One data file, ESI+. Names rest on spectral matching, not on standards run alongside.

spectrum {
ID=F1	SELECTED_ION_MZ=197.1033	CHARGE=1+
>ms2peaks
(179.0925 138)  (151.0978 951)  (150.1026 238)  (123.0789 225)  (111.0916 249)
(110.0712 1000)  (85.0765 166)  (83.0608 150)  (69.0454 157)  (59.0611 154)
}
Ion formula C8H13N4O2+; adduct and structure open. Confidence 0.99. Observed at 459 s.
Peak formulas, by exact mass: 59.0611 = C2H7N2+; 69.0454 = C3H5N2+; 83.0608 = C4H7N2+; 85.0765 = C4H9N2+; 110.0712 = C5H8N3+ (loss of C3H5NO2); 111.0916 = C6H11N2+ (loss of C2H2N2O2); 123.0789 = C6H9N3+•; 151.0978 = C7H11N4+ (loss of CH2O2); 179.0925 = C8H11N4O+ (loss of H2O)

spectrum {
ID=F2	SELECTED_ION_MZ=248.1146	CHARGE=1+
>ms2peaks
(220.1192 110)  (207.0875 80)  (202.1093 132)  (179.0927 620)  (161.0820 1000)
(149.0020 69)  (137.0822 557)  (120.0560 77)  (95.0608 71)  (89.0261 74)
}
Best ion formula, uncertain: C11H14N5O2+. Confidence 0.61. Observed at 440 s.
Peak formulas, by exact mass: 95.0608 = C5H7N2+; 120.0560 = C6H6N3+; 137.0822 = C6H9N4+; 161.0820 = C8H9N4+ (loss of C3H5NO2); 179.0927 = C8H11N4O+ (loss of C3H3NO); 202.1093 = C10H12N5+ (loss of CH2O2); 207.0875 = C9H11N4O2+ (loss of C2H3N); 220.1192 = C10H14N5O+ (loss of CO)

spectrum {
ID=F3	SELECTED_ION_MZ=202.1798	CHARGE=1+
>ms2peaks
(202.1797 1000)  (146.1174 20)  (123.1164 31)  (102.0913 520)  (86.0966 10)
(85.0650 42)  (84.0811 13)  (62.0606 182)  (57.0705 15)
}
C11H23NO2, seen as [M+H]+. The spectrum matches 4-Hydroxy-1-(2-hydroxyethyl)-2,2,6,6-tetramethylpiperidine, CC1(C)CC(O)CC(C)(C)N1CCO (MSI level 2). Stereochemistry is not determined. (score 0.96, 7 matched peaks). Observed at 17 s.
Peak formulas, by exact mass: 62.0606 = C2H8NO+; 84.0811 = C5H10N+ tetrahydropyridinium (piperidine type); 85.0650 = C5H9O+; 102.0913 = C5H12NO+; 123.1164 = C9H15+ (loss of C2H9NO2); 146.1174 = C7H16NO2+ (loss of C4H8); 202.1797 = C11H24NO2+ precursor

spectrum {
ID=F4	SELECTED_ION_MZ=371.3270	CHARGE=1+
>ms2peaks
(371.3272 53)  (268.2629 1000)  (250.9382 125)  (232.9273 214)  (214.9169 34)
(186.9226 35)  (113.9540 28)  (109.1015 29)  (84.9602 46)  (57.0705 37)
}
Ion formula C21H43N2O3+; adduct and structure open. Confidence 0.99. Observed at 240 s.
Peak formulas, by exact mass: 268.2629 = C17H34NO+; 371.3272 = C21H43N2O3+ precursor

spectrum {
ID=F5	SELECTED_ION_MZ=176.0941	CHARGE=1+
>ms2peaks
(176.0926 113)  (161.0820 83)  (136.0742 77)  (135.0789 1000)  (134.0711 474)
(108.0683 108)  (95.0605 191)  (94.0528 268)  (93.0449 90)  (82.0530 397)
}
Ion formula C8H10N5+; adduct and structure open. Confidence 0.99. Observed at 494 s.
Peak formulas, by exact mass: 93.0449 = C5H5N2+ (loss of C3H5N3); 94.0528 = C5H6N2+•; 95.0605 = C5H7N2+ (loss of C3H3N3); 108.0683 = C6H8N2+•; 134.0711 = C7H8N3+ (loss of CH2N2); 135.0789 = C7H9N3+•; 176.0926 = C8H10N5+ precursor

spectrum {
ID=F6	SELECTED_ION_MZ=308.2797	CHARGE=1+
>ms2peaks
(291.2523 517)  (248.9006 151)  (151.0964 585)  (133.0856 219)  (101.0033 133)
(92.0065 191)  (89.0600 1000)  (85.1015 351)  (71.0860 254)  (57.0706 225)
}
Likely formula C16H34O4 ([M+NH4]+, ion C16H38NO4+). Likely class: Organooxygen compounds. Confidence 0.93. Observed at 279 s.
Candidates for C16H34O4 [M+NH4]+, with the chance of each: 2-[2-(2-decoxyethoxy)ethoxy]ethanol, CCCCCCCCCCOCCOCCOCCO (49%); 2-[2-[2-(8-methylnonoxy)ethoxy]ethoxy]ethanol, CC(C)CCCCCCCOCCOCCOCCO (14%); 2-[2-[2-(3-methylnonoxy)ethoxy]ethoxy]ethanol, CCCCCCC(C)CCOCCOCCOCCO (6%); 2-[2-[2-(7-methylnonoxy)ethoxy]ethoxy]ethanol, CCC(C)CCCCCCOCCOCCOCCO (4%); other (27%)
Peak formulas, by exact mass: 57.0706 = C4H9+; 71.0860 = C5H11+; 85.1015 = C6H13+; 151.0964 = C6H15O4+; 291.2523 = C16H35O4+ (loss of NH3)

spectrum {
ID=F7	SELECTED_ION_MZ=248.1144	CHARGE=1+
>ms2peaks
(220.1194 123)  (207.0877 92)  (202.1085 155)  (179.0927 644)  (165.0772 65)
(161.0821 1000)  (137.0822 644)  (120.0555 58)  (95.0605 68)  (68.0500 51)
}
Best ion formula, uncertain: C11H14N5O2+. Confidence 0.61. Observed at 470 s.
Peak formulas, by exact mass: 68.0500 = C4H6N+; 95.0605 = C5H7N2+; 120.0555 = C6H6N3+; 137.0822 = C6H9N4+; 161.0821 = C8H9N4+ (loss of C3H5NO2); 165.0772 = C7H9N4O+ (loss of C4H5NO); 179.0927 = C8H11N4O+ (loss of C3H3NO); 202.1085 = C10H12N5+ (loss of CH2O2); 207.0877 = C9H11N4O2+ (loss of C2H3N); 220.1194 = C10H14N5O+ (loss of CO)

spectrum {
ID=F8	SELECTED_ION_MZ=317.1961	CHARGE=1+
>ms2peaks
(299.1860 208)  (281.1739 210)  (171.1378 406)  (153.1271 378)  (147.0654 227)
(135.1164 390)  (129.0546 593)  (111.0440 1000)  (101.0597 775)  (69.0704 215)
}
Likely formula C16H28O6 ([M+H]+, ion C16H29O6+). Confidence 0.95. Observed at 189 s.
Peak formulas, by exact mass: 69.0704 = C5H9+; 101.0597 = C5H9O2+; 111.0440 = C6H7O2+; 129.0546 = C6H9O3+; 135.1164 = C10H15+; 147.0654 = C6H11O4+; 153.1271 = C10H17O+; 171.1378 = C10H19O2+; 281.1739 = C16H25O4+ (loss of 2 H2O); 299.1860 = C16H27O5+ (loss of H2O)

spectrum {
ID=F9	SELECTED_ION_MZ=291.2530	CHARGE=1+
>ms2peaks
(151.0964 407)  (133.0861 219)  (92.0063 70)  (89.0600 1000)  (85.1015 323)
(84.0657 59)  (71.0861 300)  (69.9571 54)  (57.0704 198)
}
Ion formula C16H35O4+; adduct and structure open. Likely class: Organooxygen compounds. Confidence 1.00. Possibly an in-source product of F6. Observed at 278 s.
Peak formulas, by exact mass: 57.0704 = C4H9+; 71.0861 = C5H11+; 85.1015 = C6H13+; 151.0964 = C6H15O4+

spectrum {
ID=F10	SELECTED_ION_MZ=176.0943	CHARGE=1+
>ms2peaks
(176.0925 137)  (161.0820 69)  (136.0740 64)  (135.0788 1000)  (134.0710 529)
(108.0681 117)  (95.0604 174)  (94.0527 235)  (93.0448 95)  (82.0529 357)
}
Ion formula C8H10N5+; adduct and structure open. Confidence 0.99. Observed at 462 s.
Peak formulas, by exact mass: 93.0448 = C5H5N2+ (loss of C3H5N3); 94.0527 = C5H6N2+•; 95.0604 = C5H7N2+ (loss of C3H3N3); 108.0681 = C6H8N2+•; 134.0710 = C7H8N3+ (loss of CH2N2); 135.0788 = C7H9N3+•; 176.0925 = C8H10N5+ precursor

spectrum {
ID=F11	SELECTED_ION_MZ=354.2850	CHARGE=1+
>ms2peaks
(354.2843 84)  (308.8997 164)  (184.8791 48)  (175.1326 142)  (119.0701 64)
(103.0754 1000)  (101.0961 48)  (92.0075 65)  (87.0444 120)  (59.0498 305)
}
Likely formula C17H36O6 ([M+NH4]+, ion C17H40NO6+). Likely class: Organooxygen compounds. Confidence 0.92. Observed at 239 s.
Candidates for C17H36O6 [M+NH4]+, with the chance of each: CCCCOCCOCCOCOCCOCCOCCCC (42%); other (58%)
Peak formulas, by exact mass: 59.0498 = C3H7O+; 87.0444 = C4H7O2+; 101.0961 = C6H13O+; 103.0754 = C5H11O2+; 119.0701 = C5H11O3+; 175.1326 = C9H19O3+; 354.2843 = C17H40NO6+ precursor

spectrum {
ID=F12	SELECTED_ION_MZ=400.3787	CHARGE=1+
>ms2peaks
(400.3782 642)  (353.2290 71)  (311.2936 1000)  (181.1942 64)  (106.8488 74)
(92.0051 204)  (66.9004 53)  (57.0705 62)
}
Ion formula C24H50NO3+; adduct and structure open. Confidence 0.90. Observed at 320 s.
Candidates, with the chance of each: 2-hydroxyethyl-dimethyl-(2-octadecanoyloxyethyl)azanium, CCCCCCCCCCCCCCCCCC(=O)OCC[N+](C)(C)CCO as [M]+ (16%); Lauric anhydride, CCCCCCCCCCCC(=O)OC(=O)CCCCCCCCCCC as [M+NH4]+ (3%); other (81%)
Peak formulas, by exact mass: 57.0705 = C4H9+; 181.1942 = C13H25+; 311.2936 = C20H39O2+ (loss of C4H11NO); 400.3782 = C24H50NO3+ precursor

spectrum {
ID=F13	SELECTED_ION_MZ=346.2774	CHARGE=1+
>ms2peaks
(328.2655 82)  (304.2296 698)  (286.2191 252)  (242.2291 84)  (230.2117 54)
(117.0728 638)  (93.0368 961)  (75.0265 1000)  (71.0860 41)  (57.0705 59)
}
Formula C19H39NO2S ([M+H]+), rings plus double bonds: 1. No structure assigned. Observed at 346 s.
Peak formulas, by exact mass: 57.0705 = C4H9+; 71.0860 = C5H11+; 75.0265 = C3H7S+; 93.0368 = C3H9OS+; 117.0728 = C6H13S+; 230.2117 = C13H28NO2+; 286.2191 = C16H32NOS+ (loss of C3H8O); 304.2296 = C16H34NO2S+ (loss of C3H6); 328.2655 = C19H38NOS+ (loss of H2O)

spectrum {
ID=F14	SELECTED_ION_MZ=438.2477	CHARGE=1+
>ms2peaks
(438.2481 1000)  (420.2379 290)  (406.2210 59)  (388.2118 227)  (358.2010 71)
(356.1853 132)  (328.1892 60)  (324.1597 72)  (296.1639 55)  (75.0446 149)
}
Likely formula C23H35NO7 ([M+H]+, ion C23H36NO7+). Confidence 0.93. Observed at 77 s.
Peak formulas, by exact mass: 75.0446 = C3H7O2+; 324.1597 = C20H22NO3+; 328.1892 = C20H26NO3+; 356.1853 = C21H26NO4+ (loss of C2H10O3); 358.2010 = C21H28NO4+ (loss of C2H8O3); 388.2118 = C22H30NO5+ (loss of CH6O2); 406.2210 = C22H32NO6+ (loss of CH4O); 420.2379 = C23H34NO6+ (loss of H2O); 438.2481 = C23H36NO7+ precursor

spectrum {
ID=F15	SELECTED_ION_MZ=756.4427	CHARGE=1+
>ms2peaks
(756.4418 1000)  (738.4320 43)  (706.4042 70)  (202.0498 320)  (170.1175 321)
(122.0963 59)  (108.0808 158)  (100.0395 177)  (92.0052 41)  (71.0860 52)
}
Formula C40H56F3N7O4 ([M+H]+), rings plus double bonds: 15. No structure assigned. Observed at 172 s.
Peak formulas, by exact mass: 71.0860 = C5H11+; 100.0395 = C4H6NO2+; 108.0808 = C7H10N+; 122.0963 = C8H12N+; 170.1175 = C9H16NO2+; 706.4042 = C39H51F3N7O2+ (loss of CH6O2); 738.4320 = C40H55F3N7O3+ (loss of H2O); 756.4418 = C40H57F3N7O4+ precursor

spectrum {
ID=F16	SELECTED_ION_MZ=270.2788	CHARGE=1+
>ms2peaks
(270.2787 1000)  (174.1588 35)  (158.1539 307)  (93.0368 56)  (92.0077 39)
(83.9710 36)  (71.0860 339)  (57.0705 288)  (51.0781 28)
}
Likely formula C17H35NO ([M+H]+, ion C17H36NO+). Confidence 0.96. Observed at 350 s.
Candidates for C17H35NO [M+H]+, with the chance of each: N,N-bis(2-ethylhexyl)formamide, CCCCC(CC)CN(C=O)CC(CC)CCCC (28%); N,N-dioctylformamide, CCCCCCCCN(C=O)CCCCCCCC (6%); N-octylnonanamide, CCCCCCCCNC(=O)CCCCCCCC (4%); other (62%)
Peak formulas, by exact mass: 57.0705 = C4H9+; 71.0860 = C5H11+; 158.1539 = C9H20NO+; 270.2787 = C17H36NO+ precursor

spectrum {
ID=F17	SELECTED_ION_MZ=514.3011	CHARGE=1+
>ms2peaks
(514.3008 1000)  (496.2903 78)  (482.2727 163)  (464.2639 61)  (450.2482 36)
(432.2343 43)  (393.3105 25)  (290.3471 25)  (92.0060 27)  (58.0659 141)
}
Ion formula C26H44NO9+; adduct and structure open. Likely class: Prenol lipids. Confidence 0.98. Observed at 136 s.
Candidates for C26H43NO9 [M+H]+, with the chance of each: CCN1CC2(COC)C(O)CC(OC)C34C5CC6(O)OC(OC)C5C(O)(CC6OC)C(C(OC)C23)C14 (10%); CCN1CC2(COC)C(O)CC(OC)C34C2C(OC)C(O)(C13)C1(O)CC(OC)C2CC4(O)C1C2OC (in silico) (4%); CCN1CC2(COC)C(O)CC(OC)C34C5CC6(O)C(O)C5C(OC)(C(O)C6OC)C(C(OC)C23)C14 (in silico) (3%); CCN1CC2(COC)C(O)CC(OC)C34C1C(C(OC)C23)C1(O)CC(OC)C2(O)CC4(O)C1C2OC (in silico) (3%); other (80%)
Peak formulas, by exact mass: 58.0659 = C3H8N+; 432.2343 = C21H36O9+•; 450.2482 = C24H36NO7+ (loss of C2H8O2); 464.2639 = C25H38NO7+ (loss of CH6O2); 482.2727 = C25H40NO8+ (loss of CH4O); 496.2903 = C26H42NO8+ (loss of H2O); 514.3008 = C26H44NO9+ precursor

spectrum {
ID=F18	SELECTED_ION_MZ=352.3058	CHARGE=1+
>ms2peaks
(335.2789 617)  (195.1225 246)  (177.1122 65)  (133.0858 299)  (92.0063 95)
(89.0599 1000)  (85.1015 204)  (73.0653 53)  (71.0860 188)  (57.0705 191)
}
Likely formula C18H38O5 ([M+NH4]+, ion C18H42NO5+). Likely class: Organooxygen compounds. Confidence 0.97. Observed at 277 s.
Candidates for C18H38O5 [M+NH4]+, with the chance of each: 2-[2-[2-(2-decoxyethoxy)ethoxy]ethoxy]ethanol, CCCCCCCCCCOCCOCCOCCOCCO (37%); 2-[2-[2-[2-(8-methylnonoxy)ethoxy]ethoxy]ethoxy]ethanol, CC(C)CCCCCCCOCCOCCOCCOCCO (5%); other (58%)
Peak formulas, by exact mass: 57.0705 = C4H9+; 71.0860 = C5H11+; 73.0653 = C4H9O+; 85.1015 = C6H13+; 195.1225 = C8H19O5+; 335.2789 = C18H39O5+ (loss of NH3)

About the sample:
Instrument: LTQ Orbitrap
Sample: method: positive mode, LTQ Orbitrap; material: pure plant-isolated natural compound; run type: standard
Project: MSMS-Chooser-[PF017811-01]
Keywords: Natural Products, Plant isolated compounds, Pure compounds
